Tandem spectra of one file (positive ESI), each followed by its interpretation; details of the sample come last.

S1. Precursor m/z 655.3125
mz 407.2238 intens 4
mz 433.2062 intens 5
mz 435.2181 intens 8
mz 462.2033 intens 4 C26H28N3O5+
mz 463.2122 intens 4
mz 521.2563 intens 11 C32H33N4O3+
mz 549.2498 intens 17 C33H33N4O4+
mz 595.2932 intens 11 C35H39N4O5+
mz 609.2703 intens 12 C35H37N4O6+
mz 655.3121 intens 100 C37H43N4O7+ precursor
Annotation: Likely formula C37H42N4O7 ([M+H]+, ion C37H43N4O7+). Likely class: Tetrapyrroles and derivatives. Collision energy 27.5.

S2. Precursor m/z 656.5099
mz 57.0708 intens 60 C4H9+
mz 67.0551 intens 69 C5H7+
mz 69.0707 intens 73 C5H9+
mz 79.0550 intens 62 C6H7+
mz 81.0706 intens 73 C6H9+
mz 95.0861 intens 57 C7H11+
mz 97.0654 intens 100 C6H9O+
mz 115.0758 intens 52 C6H11O2+
mz 313.2737 intens 100 C19H37O3+
mz 507.4054 intens 63 C31H55O5+
Annotation: Likely formula C37H66O8 ([M+NH4]+, ion C37H70NO8+). Likely class: Fatty Acyls. Collision energy 27.5.
Possible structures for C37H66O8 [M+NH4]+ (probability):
CCCCCCCCCCCCCCCC(=O)OCC(O)COC(=O)CC=CCC1C(O)CC(O)C1C=CC(O)CCCCC: 0.08
Bullatalicin, CCCCCCCCCCC(O)C1CCC(C(O)CCC(O)C2CCC(CCCCCCCC(O)CC3=CC(C)OC3=O)O2)O1: 0.04
not listed: 0.88

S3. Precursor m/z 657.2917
mz 423.2186 intens 16
mz 495.2357 intens 11 C27H33N3O6+•
mz 508.2475 intens 15
mz 509.2576 intens 12 C33H35NO4+•
mz 511.2730 intens 11
mz 537.2510 intens 15
mz 581.2752 intens 20 C34H37N4O5+
mz 597.2706 intens 40 C34H37N4O6+
mz 613.3024 intens 75 C35H41N4O6+
mz 625.2656 intens 100 C35H37N4O7+
Annotation: Likely formula C36H40N4O8 ([M+H]+, ion C36H41N4O8+). Likely class: Tetrapyrroles and derivatives. Collision energy 27.5.

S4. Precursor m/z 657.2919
mz 423.2193 intens 17 C27H27N4O+
mz 495.2360 intens 10 C27H33N3O6+•
mz 508.2488 intens 12 C33H34NO4+
mz 509.2574 intens 10
mz 511.2740 intens 11 C33H37NO4+•
mz 537.2516 intens 14 C32H33N4O4+
mz 581.2764 intens 17 C34H37N4O5+
mz 597.2713 intens 43 C34H37N4O6+
mz 613.3024 intens 64 C35H41N4O6+
mz 625.2657 intens 100 C35H37N4O7+
Annotation: Likely formula C36H40N4O8 ([M+H]+, ion C36H41N4O8+). Likely class: Tetrapyrroles and derivatives. Collision energy 27.5.

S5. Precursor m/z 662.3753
mz 81.0706 intens 16 C6H9+
mz 85.0291 intens 56 C4H5O2+
mz 95.0861 intens 14 C7H11+
mz 97.0290 intens 18 C5H5O2+
mz 145.0497 intens 21 C6H9O4+
mz 161.1327 intens 15 C12H17+
mz 175.1483 intens 15 C13H19+
mz 257.2265 intens 54 C19H29+
mz 275.2372 intens 87 C19H31O+
mz 321.2425 intens 100 C20H33O3+
Annotation: Likely formula C32H52O13 ([M+NH4]+, ion C32H56NO13+). Collision energy 27.5.

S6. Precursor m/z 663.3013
mz 67.0551 intens 84 C5H7+
mz 79.0549 intens 100 C6H7+
mz 91.0549 intens 84 C7H7+
mz 107.0496 intens 64 C7H7O+
mz 107.0860 intens 67 C8H11+
mz 163.0390 intens 93 C9H7O3+
mz 291.1957 intens 97 C18H27O3+
mz 417.2068 intens 79
mz 435.2172 intens 95 C27H31O5+
mz 453.2276 intens 94 C27H33O6+
Annotation: The ion is C34H47O13+. Collision energy 27.5.

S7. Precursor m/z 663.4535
mz 57.0708 intens 49
mz 91.0548 intens 6
mz 251.0469 intens 17
mz 327.0781 intens 100 C18H16O4P+
mz 383.1407 intens 72 C22H24O4P+
mz 439.2036 intens 79 C26H32O4P+
mz 495.2660 intens 66 C30H40O4P+
mz 551.3287 intens 89 C34H48O4P+
mz 607.3911 intens 80 C38H56O4P+
mz 663.4536 intens 22 C42H64O4P+ precursor
Annotation: [M+H]+ of C42H63O4P. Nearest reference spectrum Tris(2,4-di-tert-butylphenyl)phosphate, CC(C)(C)c1ccc(OP(=O)(Oc2ccc(C(C)(C)C)cc2C(C)(C)C)Oc2ccc(C(C)(C)C)cc2C(C)(C)C)c(C(C)(C)C)c1; the fit is partial, so an isomer is as likely. Compound class: Organic acids and derivatives / Organic phosphoric acids and derivatives. Collision energy 27.5.

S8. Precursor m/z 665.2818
mz 122.0604 intens 14 C7H8NO+
mz 140.0707 intens 23 C7H10NO2+
mz 204.0657 intens 18 C11H10NO3+
mz 285.1233 intens 15 C16H17N2O3+
mz 303.1337 intens 24 C16H19N2O4+
mz 313.1181 intens 29 C17H17N2O4+
mz 415.1525 intens 16 C24H21N3O4+•
mz 416.1607 intens 19 C24H22N3O4+
mz 474.1658 intens 20 C26H24N3O6+
mz 615.2448 intens 100 C33H35N4O8+
Annotation: Likely formula C34H40N4O10 ([M+H]+, ion C34H41N4O10+). Likely class: Tetrapyrroles and derivatives. Collision energy 27.5.

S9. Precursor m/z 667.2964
mz 97.0290 intens 100 C5H5O2+
mz 109.1016 intens 29 C8H13+
mz 135.1170 intens 29 C10H15+
mz 163.0391 intens 89 C9H7O3+
mz 167.0342 intens 24 C8H7O4+
mz 175.0755 intens 17 C11H11O2+
mz 193.1589 intens 19 C13H21O+
mz 211.1694 intens 35 C13H23O2+
mz 231.0653 intens 17 C13H11O4+
mz 277.0709 intens 56 C14H13O6+
Annotation: The ion is C33H47O14+. Collision energy 27.5.

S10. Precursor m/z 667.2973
mz 164.0708 intens 48 C9H10NO2+
mz 279.1129 intens 75 C17H15N2O2+
mz 297.1235 intens 38 C17H17N2O3+
mz 309.1236 intens 31 C18H17N2O3+
mz 311.1391 intens 56 C18H19N2O3+
mz 337.1182 intens 69 C19H17N2O4+
mz 339.1340 intens 39 C19H19N2O4+
mz 452.2183 intens 100 C25H30N3O5+
mz 478.1978 intens 32 C26H28N3O6+
mz 635.2714 intens 67 C33H39N4O9+
Annotation: Likely formula C34H42N4O10 ([M+H]+, ion C34H43N4O10+). Collision energy 27.5.
Possible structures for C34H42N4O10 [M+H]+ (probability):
COC(=O)C1C(=O)C2=C(C)C(CC3NC(=O)C(C)=C3CCO)=NC2C1c1[nH]c(CC2NC(=O)C(C(O)CO)=C2C)c(C)c1CCC(=O)O: 0.15
not listed: 0.85

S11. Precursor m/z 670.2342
mz 91.0548 intens 12 C7H7+
mz 97.0290 intens 100 C5H5O2+
mz 119.0495 intens 20 C8H7O+
mz 147.0442 intens 17 C9H7O2+
mz 149.0235 intens 9 C8H5O3+
mz 167.0341 intens 58 C8H7O4+
mz 175.0391 intens 32 C10H7O3+
mz 207.0654 intens 73 C11H11O4+
mz 275.0914 intens 19 C15H15O5+
mz 321.0970 intens 35 C16H17O7+
Annotation: Likely formula C30H36O16 ([M+NH4]+, ion C30H40NO16+). Collision energy 27.5.

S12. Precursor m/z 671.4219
mz 69.0707 intens 54 C5H9+
mz 81.0706 intens 100 C6H9+
mz 83.0862 intens 34 C6H11+
mz 85.0291 intens 34 C4H5O2+
mz 95.0861 intens 94 C7H11+
mz 109.1016 intens 63 C8H13+
mz 123.1172 intens 44 C9H15+
mz 137.1326 intens 35 C10H17+
mz 149.1327 intens 37 C11H17+
mz 293.2839 intens 65 C20H37O+
Annotation: Likely formula C32H62O14 ([M+H]+, ion C32H63O14+). Collision energy 27.5.

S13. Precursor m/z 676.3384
mz 81.0342 intens 55 C5H5O+
mz 83.0862 intens 16 C6H11+
mz 91.0548 intens 8 C7H7+
mz 95.0497 intens 19 C6H7O+
mz 175.1118 intens 10 C12H15O+
mz 193.1224 intens 47 C12H17O2+
mz 267.1591 intens 33 C15H23O4+
mz 285.1696 intens 100 C15H25O5+
mz 309.1697 intens 18 C17H25O5+
mz 429.2120 intens 12
Annotation: Formula only (level 4): ion C28H54NO17+; adduct uncertain. Collision energy 27.5.

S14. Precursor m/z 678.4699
mz 60.0817 intens 6 C3H10N+
mz 67.0551 intens 2
mz 71.0738 intens 3
mz 81.0705 intens 1
mz 86.0971 intens 29 C5H12N+
mz 98.9847 intens 3
mz 104.1075 intens 2
mz 125.0001 intens 20 C2H6O4P+
mz 184.0734 intens 100 C5H15NO4P+
mz 678.4702 intens 10 C35H69NO9P+ precursor
Annotation: The ion is C35H69NO9P+. Likely class: Glycerophospholipids. Collision energy 27.5.

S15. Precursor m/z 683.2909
mz 97.0289 intens 100 C5H5O2+
mz 100.1126 intens 11
mz 163.0391 intens 85 C9H7O3+
mz 167.0341 intens 24 C8H7O4+
mz 175.0755 intens 16 C11H11O2+
mz 185.0599 intens 11 C12H9O2+
mz 209.1533 intens 18 C13H21O2+
mz 231.0654 intens 16 C13H11O4+
mz 277.0708 intens 57 C14H13O6+
mz 295.0811 intens 11 C14H15O7+
Annotation: The ion is C33H47O15+. Collision energy 27.5.

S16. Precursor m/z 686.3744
mz 67.0550 intens 22 C5H7+
mz 79.0549 intens 26 C6H7+
mz 93.0705 intens 31 C7H9+
mz 95.0861 intens 21 C7H11+
mz 135.1169 intens 21 C10H15+
mz 163.1117 intens 30 C11H15O+
mz 227.1278 intens 32 C12H19O4+
mz 281.1747 intens 49 C16H25O4+
mz 283.1540 intens 28 C15H23O5+
mz 489.2847 intens 100 C28H41O7+
Annotation: Likely formula C34H52O13 ([M+NH4]+, ion C34H56NO13+). Collision energy 27.5.

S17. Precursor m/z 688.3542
mz 79.0549 intens 17 C6H7+
mz 93.0704 intens 24 C7H9+
mz 95.0861 intens 27 C7H11+
mz 107.0860 intens 23 C8H11+
mz 135.1169 intens 44 C10H15+
mz 145.1012 intens 24 C11H13+
mz 163.1118 intens 61 C11H15O+
mz 227.1278 intens 65 C12H19O4+
mz 283.1540 intens 87 C15H23O5+
mz 491.2642 intens 100 C27H39O8+
Annotation: Likely formula C33H50O14 ([M+NH4]+, ion C33H54NO14+). Collision energy 27.5.

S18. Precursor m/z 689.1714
mz 105.0339 intens 82 C7H5O+
mz 273.0394 intens 30 C14H9O6+
mz 274.0470 intens 14 C14H10O6+•
mz 285.0394 intens 36 C15H9O6+
mz 303.0499 intens 100 C15H11O7+
mz 327.0500 intens 25 C17H11O7+
mz 351.0499 intens 12 C19H11O7+
mz 369.0605 intens 9 C19H13O8+
mz 509.1082 intens 14 C26H21O11+
mz 527.1187 intens 48 C26H23O12+
Annotation: Likely formula C32H32O17 ([M+H]+, ion C32H33O17+). Likely class: Benzopyrans. Collision energy 27.5.

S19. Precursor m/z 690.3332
mz 57.0344 intens 12 C3H5O+
mz 71.0500 intens 68 C4H7O+
mz 85.0291 intens 100 C4H5O2+
mz 129.0549 intens 37 C6H9O3+
mz 147.0653 intens 19 C6H11O4+
mz 267.1744 intens 44 C19H23O+
mz 283.1693 intens 36 C19H23O2+
mz 285.1849 intens 100 C19H25O2+
mz 329.1748 intens 55 C20H25O4+
mz 347.1854 intens 64 C20H27O5+
Annotation: Likely formula C32H48O15 ([M+NH4]+, ion C32H52NO15+). Collision energy 27.5.

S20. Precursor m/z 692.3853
mz 55.0551 intens 38 C4H7+
mz 67.0551 intens 100 C5H7+
mz 79.0550 intens 46 C6H7+
mz 81.0706 intens 89 C6H9+
mz 93.0705 intens 46 C7H9+
mz 109.1016 intens 57 C8H13+
mz 229.1436 intens 55 C12H21O4+
mz 269.1748 intens 68 C15H25O4+
mz 423.2742 intens 44 C24H39O6+
mz 495.2955 intens 83 C27H43O8+
Annotation: Likely formula C33H54O14 ([M+NH4]+, ion C33H58NO14+). Collision energy 27.5.

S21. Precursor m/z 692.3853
mz 55.0551 intens 33 C4H7+
mz 67.0551 intens 100 C5H7+
mz 79.0549 intens 38 C6H7+
mz 81.0706 intens 71 C6H9+
mz 93.0705 intens 40 C7H9+
mz 109.1016 intens 52 C8H13+
mz 229.1436 intens 54 C12H21O4+
mz 269.1749 intens 63 C15H25O4+
mz 423.2742 intens 36 C24H39O6+
mz 495.2956 intens 69 C27H43O8+
Annotation: Likely formula C33H54O14 ([M+NH4]+, ion C33H58NO14+). Collision energy 27.5.

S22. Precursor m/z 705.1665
mz 121.0287 intens 34 C7H5O2+
mz 273.0394 intens 21 C14H9O6+
mz 274.0473 intens 11 C14H10O6+•
mz 285.0396 intens 21 C15H9O6+
mz 303.0500 intens 100 C15H11O7+
mz 327.0499 intens 19 C17H11O7+
mz 387.0714 intens 8 C19H15O9+
mz 405.0819 intens 18 C19H17O10+
mz 525.1032 intens 21 C26H21O12+
mz 543.1144 intens 6 C26H23O13+
Annotation: Likely formula C32H32O18 ([M+H]+, ion C32H33O18+). Likely class: Benzopyrans. Collision energy 27.5.

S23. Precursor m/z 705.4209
mz 55.0552 intens 15 C4H7+
mz 67.0551 intens 25 C5H7+
mz 79.0550 intens 17 C6H7+
mz 81.0706 intens 20 C6H9+
mz 91.0549 intens 15 C7H7+
mz 93.0705 intens 15 C7H9+
mz 107.0860 intens 13 C8H11+
mz 131.0858 intens 15 C10H11+
mz 525.3575 intens 24 C33H49O5+
mz 543.3684 intens 100 C33H51O6+
Annotation: The ion is C39H61O11+. Collision energy 27.5.

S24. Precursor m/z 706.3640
mz 55.0551 intens 56 C4H7+
mz 67.0551 intens 100 C5H7+
mz 79.0550 intens 50 C6H7+
mz 81.0706 intens 58 C6H9+
mz 93.0704 intens 43 C7H9+
mz 109.1016 intens 70 C8H13+
mz 229.1434 intens 50 C12H21O4+
mz 283.1540 intens 85 C15H23O5+
mz 509.2738 intens 99 C27H41O9+
mz 527.2850 intens 60 C27H43O10+
Annotation: Likely formula C33H52O15 ([M+NH4]+, ion C33H56NO15+). Collision energy 27.5.

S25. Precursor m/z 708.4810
mz 60.0816 intens 7 C3H10N+
mz 67.0552 intens 1
mz 71.0738 intens 4
mz 86.0971 intens 33 C5H12N+
mz 98.9846 intens 3
mz 104.1075 intens 2
mz 125.0000 intens 21 C2H6O4P+
mz 184.0734 intens 100 C5H15NO4P+
mz 708.4812 intens 9 C36H71NO10P+ precursor
Annotation: The ion is C36H71NO10P+. Likely class: Glycerophospholipids. Collision energy 27.5.

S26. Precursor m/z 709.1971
mz 83.0498 intens 2
mz 89.0392 intens 6 C7H5+
mz 111.0444 intens 3
mz 117.0338 intens 7 C8H5O+
mz 135.0442 intens 15 C8H7O2+
mz 139.0392 intens 2
mz 145.0285 intens 11 C9H5O2+
mz 163.0390 intens 100 C9H7O3+
mz 279.0650 intens 2
mz 499.1244 intens 2
Annotation: The ion is C32H37O18+. Collision energy 27.5.

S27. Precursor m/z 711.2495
mz 57.0708 intens 15 C4H9+
mz 109.1016 intens 26 C8H13+
mz 273.0394 intens 44 C14H9O6+
mz 274.0471 intens 15 C14H10O6+•
mz 285.0396 intens 28 C15H9O6+
mz 303.0500 intens 100 C15H11O7+
mz 327.0500 intens 25 C17H11O7+
mz 387.0713 intens 12 C19H15O9+
mz 405.0820 intens 26 C19H17O10+
mz 549.1968 intens 81 C27H33O12+
Annotation: Ion formula probably C33H43O17+. Collision energy 27.5.

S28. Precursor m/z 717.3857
mz 85.0291 intens 47 C4H5O2+
mz 95.0862 intens 33 C7H11+
mz 107.0861 intens 34 C8H11+
mz 119.0859 intens 47 C9H11+
mz 127.0393 intens 41 C6H7O3+
mz 133.1012 intens 38 C10H13+
mz 237.1640 intens 37 C18H21+
mz 405.3154 intens 36 C29H41O+
mz 451.3210 intens 100 C30H43O3+
mz 469.3315 intens 47 C30H45O4+
Annotation: The ion is C39H57O12+. Collision energy 27.5.

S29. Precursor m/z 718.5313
mz 57.0708 intens 58 C4H9+
mz 59.0500 intens 15 C3H7O+
mz 71.0864 intens 58 C5H11+
mz 85.1019 intens 50 C6H13+
mz 87.0448 intens 15 C4H7O2+
mz 89.0604 intens 100 C4H9O2+
mz 133.0861 intens 81 C6H13O3+
mz 177.1123 intens 32 C8H17O4+
mz 184.0736 intens 11 C9H12O4+•
mz 503.3065 intens 11 C22H47O12+
Annotation: Likely formula C35H72O13 ([M+NH4]+, ion C35H76NO13+). Likely class: Organooxygen compounds. Collision energy 27.5.
Possible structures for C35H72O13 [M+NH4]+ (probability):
CCCCCCCCCCCOCCOCCOCCOCCOCCOCCOCCOCCOCCOCCOCCOCCO: 0.48
not listed: 0.52

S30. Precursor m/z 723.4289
mz 61.0293 intens 3 C2H5O2+
mz 85.0291 intens 3 C4H5O2+
mz 95.0861 intens 3 C7H11+
mz 97.0290 intens 3 C5H5O2+
mz 163.1121 intens 4 C11H15O+
mz 227.1277 intens 3 C12H19O4+
mz 249.1100 intens 9 C12H18NaO4+
mz 467.1893 intens 12 C21H32NaO10+
mz 497.3087 intens 6 C25H46NaO8+
mz 723.4290 intens 100 C37H64NaO12+ precursor
Annotation: Likely formula C37H64O12 ([M+Na]+, ion C37H64NaO12+). Collision energy 27.5.

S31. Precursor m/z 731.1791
mz 135.0442 intens 2
mz 145.0285 intens 1
mz 163.0392 intens 9 C9H7O3+
mz 164.0427 intens 1
mz 185.0211 intens 1
mz 197.0433 intens 1
mz 215.0527 intens 4
mz 359.0737 intens 1
mz 377.0843 intens 100 C16H18NaO9+
mz 378.0874 intens 2
Annotation: The ion is C32H36NaO18+. Likely class: Organooxygen compounds. Collision energy 27.5.

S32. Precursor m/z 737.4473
mz 67.0551 intens 66 C5H7+
mz 79.0550 intens 52 C6H7+
mz 81.0706 intens 60 C6H9+
mz 91.0548 intens 44 C7H7+
mz 93.0705 intens 44 C7H9+
mz 95.0861 intens 37 C7H11+
mz 105.0704 intens 40 C8H9+
mz 107.0860 intens 34 C8H11+
mz 525.3578 intens 77 C33H49O5+
mz 543.3686 intens 100 C33H51O6+
Annotation: The ion is C40H65O12+. Collision energy 27.5.

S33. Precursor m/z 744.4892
mz 69.0707 intens 26 C5H9+
mz 81.0706 intens 27 C6H9+
mz 93.0705 intens 32 C7H9+
mz 95.0861 intens 46 C7H11+
mz 135.1169 intens 47 C10H15+
mz 163.1118 intens 57 C11H15O+
mz 227.1278 intens 60 C12H19O4+
mz 283.1540 intens 94 C15H23O5+
mz 339.2895 intens 90 C21H39O3+
mz 547.3995 intens 100 C33H55O6+
Annotation: Likely formula C39H66O12 ([M+NH4]+, ion C39H70NO12+). Collision energy 27.5.

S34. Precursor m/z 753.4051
mz 85.0291 intens 70 C4H5O2+
mz 95.0861 intens 68 C7H11+
mz 105.0704 intens 65 C8H9+
mz 107.0860 intens 71 C8H11+
mz 119.0859 intens 100 C9H11+
mz 145.1013 intens 70 C11H13+
mz 149.1326 intens 73 C11H17+
mz 187.1483 intens 66 C14H19+
mz 201.1639 intens 82 C15H21+
mz 451.3210 intens 90 C30H43O3+
Annotation: Likely formula C39H60O14 ([M+H]+, ion C39H61O14+). Collision energy 27.5.

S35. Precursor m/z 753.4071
mz 95.0861 intens 73 C7H11+
mz 105.0703 intens 79 C8H9+
mz 107.0860 intens 81 C8H11+
mz 119.0859 intens 92 C9H11+
mz 145.1013 intens 89 C11H13+
mz 149.1326 intens 74 C11H17+
mz 187.1483 intens 71 C14H19+
mz 201.1639 intens 76 C15H21+
mz 405.3152 intens 81
mz 451.3209 intens 100
Annotation: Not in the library, but it fragments like 3-Ara-28-Glc-Bayogenin (CC1(C)CCC2(C(=O)OC3OC(CO)C(O)C(O)C3O)CCC3(C)C(=CCC4C5(C)CC(O)C(OC6OCC(O)C(O)C6O)C(C)(CO)C5CCC43C)C2C1) offset by -30.0470 = -C2H6. So [M+H]+ of C39H60O14. The link is tentative. Collision energy 27.5.

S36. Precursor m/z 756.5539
mz 60.0817 intens 6 C3H10N+
mz 71.0738 intens 3
mz 86.0971 intens 27 C5H12N+
mz 98.9848 intens 3
mz 104.1074 intens 2
mz 125.0001 intens 18 C2H6O4P+
mz 184.0735 intens 100 C5H15NO4P+
mz 756.5591 intens 4 C42H79NO8P+ precursor
Annotation: PC 34:3, C42H78NO8P, [M+H]+; phosphatidylcholine by its class-specific fragments. Sum composition; the individual chains are not resolved. Collision energy 27.5.

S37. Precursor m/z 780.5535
mz 56.0504 intens 1
mz 60.0816 intens 6 C3H10N+
mz 71.0738 intens 3
mz 86.0971 intens 31 C5H12N+
mz 98.9847 intens 3
mz 104.1076 intens 2
mz 125.0001 intens 21 C2H6O4P+
mz 184.0734 intens 100 C5H15NO4P+
mz 780.5536 intens 4 C44H79NO8P+ precursor
Annotation: phosphatidylcholine; PC 36:5; C44H78NO8P; [M+H]+. Sum composition; the individual chains are not resolved. Collision energy 27.5.

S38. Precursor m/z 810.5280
mz 60.0817 intens 7 C3H10N+
mz 71.0738 intens 4
mz 86.0971 intens 34 C5H12N+
mz 98.9847 intens 4
mz 104.1075 intens 4
mz 125.0001 intens 23 C2H6O4P+
mz 184.0735 intens 100 C5H15NO4P+
mz 185.0772 intens 3
mz 810.5270 intens 10 C44H77NO10P+ precursor
Annotation: The ion is C44H77NO10P+. Likely class: Glycerophospholipids. Collision energy 27.5.
Possible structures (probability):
CCCCCC=CCC1C=CC(=O)C1=CC1OC1CCCC(=O)OC(COC(=O)CCCCCCCCCCCCCCC)COP(=O)(O)OCC[N+](C)(C)C as [M]+: 0.09
CCC=CCC=CC=CC(O)CCCCCCCC(=O)OCC(COP(=O)(O)OCC[N+](C)(C)C)OC(=O)CCCCCCCCc1oc(CCC)c(C)c1C as [M+H]+: 0.05
CCC=CCC=CC=CC(O)CCCCCCCC(=O)OC(COC(=O)CCCCCCCCc1oc(CCC)c(C)c1C)COP(=O)(O)OCC[N+](C)(C)C as [M+H]+: 0.04
CCC=CCC(O)C=CC=CCCCCCCCC(=O)OCC(COP(=O)(O)OCC[N+](C)(C)C)OC(=O)CCCCCCCCc1oc(CCC)c(C)c1C as [M+H]+: 0.03
not listed: 0.79

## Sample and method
Species named by the depositors: Coffea arabica
Instrument: Q Exactive
Study: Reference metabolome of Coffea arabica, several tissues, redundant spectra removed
